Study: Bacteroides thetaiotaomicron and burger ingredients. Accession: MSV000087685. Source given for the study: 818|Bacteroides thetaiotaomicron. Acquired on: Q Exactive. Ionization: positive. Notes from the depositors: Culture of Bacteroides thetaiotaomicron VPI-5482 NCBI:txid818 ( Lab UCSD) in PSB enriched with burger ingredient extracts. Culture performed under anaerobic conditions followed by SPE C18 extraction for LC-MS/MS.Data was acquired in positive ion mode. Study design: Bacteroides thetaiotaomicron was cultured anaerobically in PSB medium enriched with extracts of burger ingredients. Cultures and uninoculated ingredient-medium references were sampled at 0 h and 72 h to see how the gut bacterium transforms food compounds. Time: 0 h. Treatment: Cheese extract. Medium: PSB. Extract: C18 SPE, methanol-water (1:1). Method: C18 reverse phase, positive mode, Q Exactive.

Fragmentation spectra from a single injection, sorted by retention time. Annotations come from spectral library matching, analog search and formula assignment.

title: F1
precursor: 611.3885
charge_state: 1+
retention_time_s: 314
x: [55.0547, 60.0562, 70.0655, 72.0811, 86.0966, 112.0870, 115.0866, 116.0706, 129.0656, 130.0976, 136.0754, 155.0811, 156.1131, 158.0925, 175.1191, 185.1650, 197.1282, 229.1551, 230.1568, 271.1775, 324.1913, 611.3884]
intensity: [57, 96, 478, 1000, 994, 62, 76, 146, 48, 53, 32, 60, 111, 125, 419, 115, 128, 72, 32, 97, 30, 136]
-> Composition C28H51N8O7+; not identified further. Likely class: Polypeptides.
Peak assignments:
- 55.0547 C4H7+
- 70.0655 C4H8N+
- 72.0811 C4H10N+
- 86.0966 C5H12N+
- 112.0870 C5H10N3+
- 115.0866 C5H11N2O+
- 116.0706 C5H10NO2+
- 129.0656 C5H9N2O2+
- 130.0976 C5H12N3O+
- 155.0811 C7H11N2O2+
- 156.1131 C7H14N3O+
- 158.0925 C6H12N3O2+
- 175.1191 C6H15N4O2+
- 185.1650 C10H21N2O+
- 197.1282 C10H17N2O2+
- 229.1551 C11H21N2O3+
- 271.1775 C12H23N4O3+
- 611.3884 C28H51N8O7+ precursor

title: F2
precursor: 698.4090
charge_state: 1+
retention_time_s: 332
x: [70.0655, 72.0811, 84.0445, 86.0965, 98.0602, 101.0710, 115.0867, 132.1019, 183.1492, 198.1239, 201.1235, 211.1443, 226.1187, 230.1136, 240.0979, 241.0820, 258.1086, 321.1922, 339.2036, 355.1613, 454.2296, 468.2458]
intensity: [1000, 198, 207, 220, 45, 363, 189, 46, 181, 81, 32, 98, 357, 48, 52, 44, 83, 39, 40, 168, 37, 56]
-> Ion C32H56N7O10+, likely [M+H]+ of C32H55N7O10; structure open. Likely class: Carboxylic acids and derivatives.
Peak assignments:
- 70.0655 C4H8N+
- 72.0811 C4H10N+
- 84.0445 C4H6NO+
- 86.0965 C5H12N+
- 98.0602 C5H8NO+
- 101.0710 C4H9N2O+
- 115.0867 C5H11N2O+
- 132.1019 C6H14NO2+
- 183.1492 C10H19N2O+
- 198.1239 C9H16N3O2+
- 211.1443 C11H19N2O2+
- 226.1187 C10H16N3O3+
- 230.1136 C9H16N3O4+
- 240.0979 C10H14N3O4+
- 241.0820 C10H13N2O5+
- 258.1086 C10H16N3O5+
- 468.2458 C21H34N5O7+

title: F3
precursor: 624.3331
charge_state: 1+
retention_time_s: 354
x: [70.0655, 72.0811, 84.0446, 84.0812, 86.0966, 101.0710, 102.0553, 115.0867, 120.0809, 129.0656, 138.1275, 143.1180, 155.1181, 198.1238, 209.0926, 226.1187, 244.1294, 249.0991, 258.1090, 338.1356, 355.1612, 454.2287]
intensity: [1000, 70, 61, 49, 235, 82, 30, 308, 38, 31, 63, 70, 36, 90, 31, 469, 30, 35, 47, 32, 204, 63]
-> Ion C28H46N7O9+, likely [M+H]+ of C28H45N7O9; structure open.
Peak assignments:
- 70.0655 C4H8N+
- 72.0811 C4H10N+
- 84.0446 C4H6NO+
- 84.0812 C5H10N+
- 86.0966 C5H12N+
- 101.0710 C4H9N2O+
- 115.0867 C5H11N2O+
- 138.1275 C9H16N+
- 143.1180 C7H15N2O+
- 198.1238 C9H16N3O2+
- 226.1187 C10H16N3O3+
- 258.1090 C10H16N3O5+
- 355.1612 C15H23N4O6+
- 454.2287 C20H32N5O7+
Candidates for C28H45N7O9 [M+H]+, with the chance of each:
- CCC(C)C1NC(=O)CNC(=O)C(C(C)C)NC(=O)C(CCC(=O)O)NC(=O)C(CCC(N)=O)NC(=O)C2CCCN2C1=O (in silico), p=0.12
- none of these, p=0.88

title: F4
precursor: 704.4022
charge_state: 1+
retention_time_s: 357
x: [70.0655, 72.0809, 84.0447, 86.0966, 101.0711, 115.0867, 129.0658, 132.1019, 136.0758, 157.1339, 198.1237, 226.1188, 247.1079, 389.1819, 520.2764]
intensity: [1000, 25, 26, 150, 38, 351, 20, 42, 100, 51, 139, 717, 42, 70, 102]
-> Ion C34H54N7O9+, likely [M+H]+ of C34H53N7O9; structure open.
Peak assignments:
- 70.0655 C4H8N+
- 86.0966 C5H12N+
- 115.0867 C5H11N2O+
- 132.1019 C6H14NO2+
- 136.0758 C8H10NO+
- 157.1339 C8H17N2O+
- 198.1237 C9H16N3O2+
- 226.1188 C10H16N3O3+
- 247.1079 C13H15N2O3+
- 520.2764 C25H38N5O7+

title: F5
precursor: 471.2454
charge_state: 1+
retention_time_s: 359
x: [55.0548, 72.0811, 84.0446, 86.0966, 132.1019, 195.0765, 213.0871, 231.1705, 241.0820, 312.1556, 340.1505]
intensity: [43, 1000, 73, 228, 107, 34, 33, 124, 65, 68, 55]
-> Composition C21H35N4O8+; not identified further.
Peak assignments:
- 55.0548 C4H7+
- 72.0811 C4H10N+
- 84.0446 C4H6NO+
- 86.0966 C5H12N+
- 132.1019 C6H14NO2+
- 231.1705 C11H23N2O3+
- 241.0820 C10H13N2O5+
- 312.1556 C14H22N3O5+
- 340.1505 C15H22N3O6+

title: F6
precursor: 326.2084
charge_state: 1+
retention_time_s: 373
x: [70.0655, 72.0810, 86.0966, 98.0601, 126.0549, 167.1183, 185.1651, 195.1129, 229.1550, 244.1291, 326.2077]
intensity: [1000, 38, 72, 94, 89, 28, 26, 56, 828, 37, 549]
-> Composition C16H28N3O4+; not identified further. Likely class: Polypeptides.
Peak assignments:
- 70.0655 C4H8N+
- 86.0966 C5H12N+
- 98.0601 C5H8NO+
- 126.0549 C6H8NO2+
- 195.1129 C10H15N2O2+
- 229.1550 C11H21N2O3+ (loss of C5H7NO)
- 326.2077 C16H28N3O4+ precursor

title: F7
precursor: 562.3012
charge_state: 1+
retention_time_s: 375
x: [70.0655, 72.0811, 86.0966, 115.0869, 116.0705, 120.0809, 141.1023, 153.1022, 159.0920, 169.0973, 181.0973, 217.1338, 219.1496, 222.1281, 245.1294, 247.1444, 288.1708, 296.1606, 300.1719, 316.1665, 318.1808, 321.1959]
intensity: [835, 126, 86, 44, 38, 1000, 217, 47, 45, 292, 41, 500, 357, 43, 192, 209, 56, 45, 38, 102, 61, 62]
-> Ion C31H40N5O5+, likely [M+H]+ of C31H39N5O5; structure open. Likely class: Carboxylic acids and derivatives.
Peak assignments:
- 70.0655 C4H8N+
- 72.0811 C4H10N+
- 86.0966 C5H12N+
- 115.0869 C5H11N2O+
- 120.0809 C8H10N+
- 141.1023 C7H13N2O+
- 153.1022 C8H13N2O+
- 159.0920 C10H11N2+
- 169.0973 C8H13N2O2+
- 181.0973 C9H13N2O2+
- 217.1338 C13H17N2O+
- 219.1496 C13H19N2O+
- 222.1281 C16H16N+
- 245.1294 C14H17N2O2+
- 247.1444 C14H19N2O2+
- 288.1708 C16H22N3O2+
- 296.1606 C14H22N3O4+
- 316.1665 C17H22N3O3+
- 318.1808 C17H24N3O3+
- 321.1959 C21H25N2O+

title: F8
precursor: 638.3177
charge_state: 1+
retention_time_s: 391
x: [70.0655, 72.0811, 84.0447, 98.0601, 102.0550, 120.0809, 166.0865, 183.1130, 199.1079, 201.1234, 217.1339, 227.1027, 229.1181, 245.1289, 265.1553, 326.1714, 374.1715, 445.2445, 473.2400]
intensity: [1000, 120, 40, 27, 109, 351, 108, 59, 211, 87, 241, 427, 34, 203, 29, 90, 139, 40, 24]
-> Ion C33H44N5O8+, likely [M+H]+ of C33H43N5O8; structure open.
Peak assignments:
- 70.0655 C4H8N+
- 72.0811 C4H10N+
- 102.0550 C4H8NO2+
- 120.0809 C8H10N+
- 166.0865 C9H12NO2+
- 183.1130 C9H15N2O2+
- 199.1079 C9H15N2O3+
- 201.1234 C9H17N2O3+
- 217.1339 C13H17N2O+
- 227.1027 C10H15N2O4+
- 245.1289 C14H17N2O2+
- 326.1714 C15H24N3O5+
- 374.1715 C19H24N3O5+
Candidates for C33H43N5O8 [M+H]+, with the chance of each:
- CC(C)C(NC(=O)C(CCC(=O)O)NC(=O)C1CCCN1C(=O)C(N)Cc1ccccc1)C(=O)NC(Cc1ccccc1)C(=O)O (in silico), p=0.19
- none of these, p=0.81

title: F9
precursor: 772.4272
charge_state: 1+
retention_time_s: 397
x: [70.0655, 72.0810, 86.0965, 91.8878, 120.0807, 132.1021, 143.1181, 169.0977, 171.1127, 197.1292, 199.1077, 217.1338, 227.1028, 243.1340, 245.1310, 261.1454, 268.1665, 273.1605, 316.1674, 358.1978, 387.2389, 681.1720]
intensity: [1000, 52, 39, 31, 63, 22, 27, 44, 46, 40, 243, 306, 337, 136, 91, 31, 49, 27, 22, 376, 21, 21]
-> Composition C38H58N7O10+; not identified further. Likely class: Carboxylic acids and derivatives.
Peak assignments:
- 70.0655 C4H8N+
- 72.0810 C4H10N+
- 120.0807 C8H10N+
- 169.0977 C8H13N2O2+
- 171.1127 C8H15N2O2+
- 197.1292 C10H17N2O2+
- 199.1077 C9H15N2O3+
- 217.1338 C13H17N2O+
- 227.1028 C10H15N2O4+
- 243.1340 C11H19N2O4+
- 268.1665 C13H22N3O3+

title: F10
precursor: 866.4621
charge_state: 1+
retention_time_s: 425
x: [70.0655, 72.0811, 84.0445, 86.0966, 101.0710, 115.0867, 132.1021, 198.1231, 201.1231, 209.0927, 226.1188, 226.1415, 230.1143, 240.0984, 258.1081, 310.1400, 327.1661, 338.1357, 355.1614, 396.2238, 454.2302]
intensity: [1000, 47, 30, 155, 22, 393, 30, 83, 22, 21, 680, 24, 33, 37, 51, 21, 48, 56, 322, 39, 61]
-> Composition C39H64N9O13+; not identified further. Likely class: Polypeptides.
Peak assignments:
- 70.0655 C4H8N+
- 72.0811 C4H10N+
- 86.0966 C5H12N+
- 115.0867 C5H11N2O+
- 198.1231 C9H16N3O2+
- 226.1188 C10H16N3O3+
- 258.1081 C10H16N3O5+

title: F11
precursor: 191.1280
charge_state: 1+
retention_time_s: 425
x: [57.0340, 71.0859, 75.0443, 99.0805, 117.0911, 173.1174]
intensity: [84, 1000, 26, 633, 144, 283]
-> Ion C9H19O4+, likely [M+H]+ of C9H18O4; structure open.
Peak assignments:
- 57.0340 C3H5O+
- 71.0859 C5H11+
- 99.0805 C6H11O+ (loss of C3H8O3)
- 117.0911 C6H13O2+ (loss of C3H6O2)
- 173.1174 C9H17O3+ (loss of H2O)
Candidates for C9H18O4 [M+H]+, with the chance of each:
- [(2R)-2,3-dihydroxypropyl] hexanoate, CCCCCC(=O)OCC(O)CO, p=0.49
- none of these, p=0.51

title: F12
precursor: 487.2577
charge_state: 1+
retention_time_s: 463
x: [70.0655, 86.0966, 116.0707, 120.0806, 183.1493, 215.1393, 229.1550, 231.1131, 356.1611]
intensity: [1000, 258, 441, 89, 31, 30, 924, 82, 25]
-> Composition C25H35N4O6+; not identified further.
Peak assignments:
- 70.0655 C4H8N+
- 86.0966 C5H12N+
- 116.0707 C5H10NO2+
- 120.0806 C8H10N+
- 229.1550 C11H21N2O3+
- 231.1131 C13H15N2O2+

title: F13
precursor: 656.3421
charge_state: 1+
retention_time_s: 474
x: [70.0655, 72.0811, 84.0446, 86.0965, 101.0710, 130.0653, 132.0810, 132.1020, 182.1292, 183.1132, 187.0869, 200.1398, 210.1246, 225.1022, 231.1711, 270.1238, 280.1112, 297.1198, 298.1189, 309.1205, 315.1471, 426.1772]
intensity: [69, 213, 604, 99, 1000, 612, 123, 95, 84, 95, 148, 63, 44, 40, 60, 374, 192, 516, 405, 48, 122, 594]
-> Ion C32H46N7O8+, likely [M+H]+ of C32H45N7O8; structure open.
Peak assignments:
- 70.0655 C4H8N+
- 72.0811 C4H10N+
- 84.0446 C4H6NO+
- 86.0965 C5H12N+
- 101.0710 C4H9N2O+
- 130.0653 C9H8N+
- 132.0810 C9H10N+
- 132.1020 C6H14NO2+
- 182.1292 C9H16N3O+
- 183.1132 C9H15N2O2+
- 187.0869 C11H11N2O+
- 200.1398 C9H18N3O2+
- 210.1246 C10H16N3O2+
- 231.1711 C11H23N2O3+
- 270.1238 C15H16N3O2+
- 297.1198 C12H17N4O5+
- 298.1189 C16H16N3O3+
- 309.1205 C13H17N4O5+
- 426.1772 C21H24N5O5+
Candidates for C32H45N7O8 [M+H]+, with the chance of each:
- CC(C)CC(NC(=O)C(NC(=O)C(CCC(N)=O)NC(=O)C(Cc1c[nH]c2ccccc12)NC(=O)C1CCC(=O)N1)C(C)C)C(=O)O (in silico), p=0.17
- CCC(C)C(NC(=O)C(NC(=O)C(CCC(N)=O)NC(=O)C(Cc1c[nH]c2ccccc12)NC(=O)C1CCC(=O)N1)C(C)C)C(=O)O (in silico), p=0.04
- none of these, p=0.79

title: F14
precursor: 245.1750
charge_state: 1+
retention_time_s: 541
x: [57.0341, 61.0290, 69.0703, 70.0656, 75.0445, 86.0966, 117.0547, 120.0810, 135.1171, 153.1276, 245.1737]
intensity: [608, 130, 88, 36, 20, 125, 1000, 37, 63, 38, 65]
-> Formula only (level 4): C13H24O4, [M+H]+.
Peak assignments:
- 57.0341 C3H5O+
- 61.0290 C2H5O2+
- 69.0703 C5H9+
- 117.0547 C5H9O3+
- 135.1171 C10H15+
- 245.1737 C13H25O4+ precursor

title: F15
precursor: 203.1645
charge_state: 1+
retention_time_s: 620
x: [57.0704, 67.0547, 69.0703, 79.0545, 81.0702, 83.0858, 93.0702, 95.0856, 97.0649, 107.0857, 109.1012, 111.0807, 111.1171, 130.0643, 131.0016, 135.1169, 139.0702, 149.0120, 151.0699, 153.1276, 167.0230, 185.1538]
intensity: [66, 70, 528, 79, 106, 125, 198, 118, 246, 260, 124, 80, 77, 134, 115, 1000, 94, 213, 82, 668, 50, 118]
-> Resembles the [M+H]+ spectrum of 10-Hydroxydecanoic acid (O=C(O)CCCCCCCCCO, m/z 189.1485); the precursor differs by +CH2. (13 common, 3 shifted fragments) Formula C11H22O3, [M+H]+. Probably one more CH2 (methylated form or homolog); the site is not known. Treat the relationship as a lead only.
Peak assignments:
- 57.0704 C4H9+
- 67.0547 C5H7+
- 69.0703 C5H9+
- 79.0545 C6H7+
- 81.0702 C6H9+
- 83.0858 C6H11+
- 93.0702 C7H9+
- 95.0856 C7H11+
- 97.0649 C6H9O+
- 107.0857 C8H11+ (loss of C3H12O3)
- 109.1012 C8H13+ (loss of C3H10O3)
- 111.0807 C7H11O+ (loss of C4H12O2)
- 111.1171 C8H15+ (loss of C3H8O3)
- 135.1169 C10H15+ (loss of CH8O3)
- 153.1276 C10H17O+ (loss of CH6O2)

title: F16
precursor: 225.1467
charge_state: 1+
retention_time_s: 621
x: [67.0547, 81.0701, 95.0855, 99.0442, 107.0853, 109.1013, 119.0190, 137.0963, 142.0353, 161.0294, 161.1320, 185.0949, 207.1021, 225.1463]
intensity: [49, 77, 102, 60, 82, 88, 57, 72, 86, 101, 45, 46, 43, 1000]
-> Ion C11H22NaO3+, likely [M+Na]+ of C11H22O3; structure open. Likely class: Fatty Acyls. Another ion of the same compound would help confirm this.
Peak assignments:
- 67.0547 C5H7+
- 81.0701 C6H9+
- 95.0855 C7H11+
- 99.0442 C5H7O2+
- 107.0853 C8H11+
- 109.1013 C8H13+
- 137.0963 C9H13O+ (loss of C2H9NaO2)
- 225.1463 C11H22NaO3+ precursor

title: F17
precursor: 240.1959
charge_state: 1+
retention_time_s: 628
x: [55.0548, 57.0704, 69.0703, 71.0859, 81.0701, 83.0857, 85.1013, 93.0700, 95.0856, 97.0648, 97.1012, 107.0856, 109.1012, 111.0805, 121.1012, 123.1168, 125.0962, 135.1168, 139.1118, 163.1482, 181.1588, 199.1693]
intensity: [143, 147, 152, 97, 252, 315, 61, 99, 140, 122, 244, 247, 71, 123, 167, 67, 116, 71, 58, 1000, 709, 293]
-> Best ion formula, uncertain: C14H26NO2+.
Peak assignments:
- 55.0548 C4H7+
- 57.0704 C4H9+
- 69.0703 C5H9+
- 71.0859 C5H11+
- 81.0701 C6H9+
- 83.0857 C6H11+
- 85.1013 C6H13+
- 93.0700 C7H9+
- 95.0856 C7H11+
- 97.0648 C6H9O+
- 97.1012 C7H13+
- 107.0856 C8H11+
- 109.1012 C8H13+
- 111.0805 C7H11O+
- 121.1012 C9H13+
- 123.1168 C9H15+
- 125.0962 C8H13O+
- 135.1168 C10H15+
- 139.1118 C9H15O+
- 163.1482 C12H19+ (loss of C2H7NO2)
- 181.1588 C12H21O+ (loss of C2H5NO)
- 199.1693 C12H23O2+ (loss of C2H3N)

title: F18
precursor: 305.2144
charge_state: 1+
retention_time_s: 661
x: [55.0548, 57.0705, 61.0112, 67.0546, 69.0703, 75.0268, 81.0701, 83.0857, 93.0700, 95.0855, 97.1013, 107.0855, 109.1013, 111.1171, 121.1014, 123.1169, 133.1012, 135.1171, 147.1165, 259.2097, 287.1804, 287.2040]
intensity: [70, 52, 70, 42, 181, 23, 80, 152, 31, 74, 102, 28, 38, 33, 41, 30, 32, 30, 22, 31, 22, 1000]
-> Ion C16H33O3S+, likely [M+H]+ of C16H32O3S; structure open.
Peak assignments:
- 55.0548 C4H7+
- 57.0705 C4H9+
- 61.0112 C2H5S+
- 67.0546 C5H7+
- 69.0703 C5H9+
- 81.0701 C6H9+
- 83.0857 C6H11+
- 95.0855 C7H11+
- 97.1013 C7H13+
- 121.1014 C9H13+
- 287.2040 C16H31O2S+ (loss of H2O)

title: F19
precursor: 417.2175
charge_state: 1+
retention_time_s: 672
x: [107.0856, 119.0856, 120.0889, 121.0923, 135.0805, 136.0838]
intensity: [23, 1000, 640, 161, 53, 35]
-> Formula C26H28N2O3 ([M+H]+), rings plus double bonds: 14. No structure assigned.
Peak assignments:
- 119.0856 C9H11+
- 135.0805 C9H11O+

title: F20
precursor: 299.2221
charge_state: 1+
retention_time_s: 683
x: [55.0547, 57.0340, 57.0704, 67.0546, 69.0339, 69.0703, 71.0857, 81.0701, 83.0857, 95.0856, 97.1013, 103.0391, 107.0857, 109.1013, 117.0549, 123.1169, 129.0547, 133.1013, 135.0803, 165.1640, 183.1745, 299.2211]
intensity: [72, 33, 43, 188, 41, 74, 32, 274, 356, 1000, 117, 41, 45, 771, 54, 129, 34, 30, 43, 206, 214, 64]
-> Composition C17H31O4+; not identified further.
Peak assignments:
- 55.0547 C4H7+
- 57.0704 C4H9+
- 67.0546 C5H7+
- 69.0339 C4H5O+
- 69.0703 C5H9+
- 81.0701 C6H9+
- 83.0857 C6H11+
- 95.0856 C7H11+
- 97.1013 C7H13+
- 103.0391 C4H7O3+
- 107.0857 C8H11+
- 109.1013 C8H13+
- 117.0549 C5H9O3+
- 123.1169 C9H15+
- 135.0803 C9H11O+
- 165.1640 C12H21+
- 183.1745 C12H23O+
- 299.2211 C17H31O4+ precursor

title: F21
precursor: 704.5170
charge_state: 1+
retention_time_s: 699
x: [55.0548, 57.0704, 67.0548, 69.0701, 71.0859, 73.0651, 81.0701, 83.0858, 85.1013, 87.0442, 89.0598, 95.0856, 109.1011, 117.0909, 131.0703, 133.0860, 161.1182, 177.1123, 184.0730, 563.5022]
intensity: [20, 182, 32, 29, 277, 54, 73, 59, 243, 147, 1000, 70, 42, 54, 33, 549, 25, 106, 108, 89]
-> Composition C34H74NO13+; not identified further. Likely class: Organooxygen compounds.
Peak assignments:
- 57.0704 C4H9+
- 71.0859 C5H11+
- 73.0651 C4H9O+
- 81.0701 C6H9+
- 83.0858 C6H11+
- 85.1013 C6H13+
- 87.0442 C4H7O2+
- 89.0598 C4H9O2+
- 95.0856 C7H11+
- 109.1011 C8H13+
- 117.0909 C6H13O2+
- 133.0860 C6H13O3+
- 177.1123 C8H17O4+
- 184.0730 C9H12O4+•

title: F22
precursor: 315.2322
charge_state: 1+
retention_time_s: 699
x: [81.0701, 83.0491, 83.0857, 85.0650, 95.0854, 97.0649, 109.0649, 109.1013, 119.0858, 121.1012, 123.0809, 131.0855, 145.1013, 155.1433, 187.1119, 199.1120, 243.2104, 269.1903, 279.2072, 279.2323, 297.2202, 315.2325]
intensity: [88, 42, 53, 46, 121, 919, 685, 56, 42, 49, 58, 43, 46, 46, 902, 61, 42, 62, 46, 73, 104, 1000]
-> [M+H]+ of C21H30O2. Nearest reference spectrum progesterone, CC(=O)C1CCC2C3CCC4=CC(=O)CCC4(C)C3CCC12C; the fit is partial, so an isomer is as likely. Alternative with the same formula: CC(=O)C1CCC2C3CC=C4CC(=O)CCC4(C)C3CCC12C.
Peak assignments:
- 81.0701 C6H9+
- 83.0491 C5H7O+
- 85.0650 C5H9O+
- 95.0854 C7H11+
- 97.0649 C6H9O+
- 109.0649 C7H9O+
- 119.0858 C9H11+
- 121.1012 C9H13+
- 123.0809 C8H11O+
- 131.0855 C10H11+
- 145.1013 C11H13+
- 315.2325 C21H31O2+ precursor

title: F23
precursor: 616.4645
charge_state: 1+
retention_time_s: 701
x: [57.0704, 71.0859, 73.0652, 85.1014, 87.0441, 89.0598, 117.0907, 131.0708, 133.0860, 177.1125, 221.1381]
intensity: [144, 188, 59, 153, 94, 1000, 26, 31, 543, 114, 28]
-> Ion C30H66NO11+, likely [M+NH4]+ of C30H62O11; structure open. Likely class: Organooxygen compounds.
Peak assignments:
- 57.0704 C4H9+
- 71.0859 C5H11+
- 73.0652 C4H9O+
- 85.1014 C6H13+
- 87.0441 C4H7O2+
- 89.0598 C4H9O2+
- 133.0860 C6H13O3+
- 177.1125 C8H17O4+
Candidates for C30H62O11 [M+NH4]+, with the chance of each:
- CCCCCCCCCCOCCOCCOCCOCCOCCOCCOCCOCCOCCOCCO, p=0.46
- none of these, p=0.54

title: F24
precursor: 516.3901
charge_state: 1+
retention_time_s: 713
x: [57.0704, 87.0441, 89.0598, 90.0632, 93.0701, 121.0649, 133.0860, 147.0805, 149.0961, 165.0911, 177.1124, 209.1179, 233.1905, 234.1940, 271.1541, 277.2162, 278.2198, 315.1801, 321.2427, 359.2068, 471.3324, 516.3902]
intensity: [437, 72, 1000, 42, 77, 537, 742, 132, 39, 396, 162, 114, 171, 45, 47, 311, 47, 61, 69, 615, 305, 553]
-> Ion C28H54NO7+, likely [M+NH4]+ of C28H50O7; structure open.
Peak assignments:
- 57.0704 C4H9+
- 87.0441 C4H7O2+
- 93.0701 C7H9+
- 121.0649 C8H9O+
- 147.0805 C10H11O+
- 165.0911 C10H13O2+
- 209.1179 C12H17O3+
- 233.1905 C16H25O+
- 271.1541 C14H23O5+
- 277.2162 C18H29O2+
- 315.1801 C16H27O6+
- 359.2068 C18H31O7+
- 471.3324 C26H47O7+ (loss of C2H7N)
- 516.3902 C28H54NO7+ precursor

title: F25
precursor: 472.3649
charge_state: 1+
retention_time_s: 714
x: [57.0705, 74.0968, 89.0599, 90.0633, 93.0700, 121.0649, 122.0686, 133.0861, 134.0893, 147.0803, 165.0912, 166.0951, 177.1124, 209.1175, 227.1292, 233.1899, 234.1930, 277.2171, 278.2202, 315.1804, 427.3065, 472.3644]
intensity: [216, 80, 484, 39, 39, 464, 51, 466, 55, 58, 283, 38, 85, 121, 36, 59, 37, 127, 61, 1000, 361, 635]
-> Ion C26H50NO6+, likely [M+NH4]+ of C26H46O6; structure open. Likely class: Benzene and substituted derivatives.
Peak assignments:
- 57.0705 C4H9+
- 121.0649 C8H9O+
- 147.0803 C10H11O+
- 165.0912 C10H13O2+
- 209.1175 C12H17O3+
- 233.1899 C16H25O+
- 315.1804 C16H27O6+
- 427.3065 C24H43O6+ (loss of C2H7N)
- 472.3644 C26H50NO6+ precursor
Candidates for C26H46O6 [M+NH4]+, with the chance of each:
- CCOCCOCCOCCOCCOCCOc1ccc(C(C)(C)CC(C)(C)C)cc1, p=0.50
- none of these, p=0.50
